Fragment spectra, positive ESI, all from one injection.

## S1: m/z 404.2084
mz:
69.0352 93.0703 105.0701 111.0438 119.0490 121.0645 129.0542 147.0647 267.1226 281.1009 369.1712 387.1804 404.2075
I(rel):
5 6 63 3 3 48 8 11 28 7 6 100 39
Ion C22H30NO6+, likely [M+NH4]+ of C22H26O6; structure open. (p = 0.99). Retention time: 30 s.
Structure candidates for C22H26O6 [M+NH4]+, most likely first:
- Cc1ccc(C2OC3COC(c4ccc(C)cc4)OC3C(C(O)CO)O2)cc1: 47%
- Cc1cccc(C2OC3COC(c4cccc(C)c4)OC3C(C(O)CO)O2)c1: 6%
- Cc1ccccc1C1OC2COC(c3ccccc3C)OC2C(C(O)CO)O1: 5%
- Cc1ccc(C2OCC(C3OC(c4ccc(C)cc4)OC3C(O)CO)O2)cc1: 4%
- not listed: 38%
Fragment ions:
- m/z 404.2075 C22H30NO6+ (precursor)
- m/z 387.1804 C22H27O6+ (loss of NH3)
- m/z 369.1712 C22H25O5+ (loss of H2O + NH3)
- m/z 281.1009 C14H17O6+
- m/z 267.1226 C14H19O5+
- m/z 147.0647 C6H11O4+
- m/z 129.0542 C6H9O3+
- m/z 121.0645 C8H9O+
- m/z 105.0701 C8H9+
- m/z 93.0703 C7H9+

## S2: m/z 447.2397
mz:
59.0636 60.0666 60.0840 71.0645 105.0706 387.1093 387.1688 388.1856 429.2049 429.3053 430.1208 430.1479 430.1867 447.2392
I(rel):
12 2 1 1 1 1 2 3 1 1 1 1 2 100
Unassigned. Retention time: 31 s.

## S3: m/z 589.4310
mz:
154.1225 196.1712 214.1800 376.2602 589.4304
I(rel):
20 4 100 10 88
No annotation. Retention time: 34 s.

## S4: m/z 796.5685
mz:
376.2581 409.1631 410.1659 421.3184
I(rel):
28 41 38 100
No confident match or formula. Retention time: 34 s.

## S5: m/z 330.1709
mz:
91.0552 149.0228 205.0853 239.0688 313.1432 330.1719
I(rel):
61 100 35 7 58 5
[M+NH4]+ of C19H20O4: Benzyl butyl phthalate, CCCCOC(=O)c1ccccc1C(=O)OCc1ccccc1, or an isomer much like it. Likely class: Benzene and substituted derivatives. (p = 0.99). Retention time: 61 s.
Structure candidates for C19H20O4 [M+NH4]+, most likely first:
- Benzyl butyl phthalate, CCCCOC(=O)c1ccccc1C(=O)OCc1ccccc1: 99%
- not listed: 1%
Fragment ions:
- m/z 330.1719 C19H24NO4+ (precursor)
- m/z 313.1432 C19H21O4+ (loss of NH3)
- m/z 205.0853 C12H13O3+
- m/z 149.0228 C8H5O3+
- m/z 91.0552 C7H7+

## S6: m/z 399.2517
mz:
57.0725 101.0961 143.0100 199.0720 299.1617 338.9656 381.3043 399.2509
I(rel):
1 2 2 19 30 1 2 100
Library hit: Tri(butoxyethyl)phosphate; C18H39O7P; [M+H]+; CCCCOCCOP(=O)(OCCOCCCC)OCCOCCCC. Alternative with the same formula: CCCCOC(C)OP(=O)(OC(C)OCCCC)OC(C)OCCCC. Compound class: Organic acids and derivatives / Organic phosphoric acids and derivatives. Retention time: 66 s.
Fragment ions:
- m/z 399.2509 C18H40O7P+ (precursor)
- m/z 299.1617 C12H28O6P+
- m/z 199.0720 C6H16O5P+
- m/z 143.0100 C2H8O5P+
- m/z 101.0961 C6H13O+

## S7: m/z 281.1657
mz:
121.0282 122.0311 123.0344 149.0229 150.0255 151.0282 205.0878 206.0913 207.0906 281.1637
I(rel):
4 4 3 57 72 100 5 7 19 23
No confident match or formula. Retention time: 77 s.

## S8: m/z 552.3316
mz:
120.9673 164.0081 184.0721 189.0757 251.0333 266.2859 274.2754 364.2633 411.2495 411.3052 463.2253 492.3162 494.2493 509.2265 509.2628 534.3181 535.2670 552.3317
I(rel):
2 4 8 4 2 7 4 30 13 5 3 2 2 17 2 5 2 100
No confident match or formula. Retention time: 82 s.

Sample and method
Organism: Mus musculus
Study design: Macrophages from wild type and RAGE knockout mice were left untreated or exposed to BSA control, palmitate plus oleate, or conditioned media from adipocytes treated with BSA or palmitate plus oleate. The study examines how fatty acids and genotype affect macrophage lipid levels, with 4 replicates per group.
Genotype: RAGE knockout
Method: QTOF positive mode
Material: macrophages
Data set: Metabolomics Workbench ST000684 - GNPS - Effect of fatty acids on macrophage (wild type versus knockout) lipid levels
Tags: Metabolomics Workbench, ST000684, MS analysis
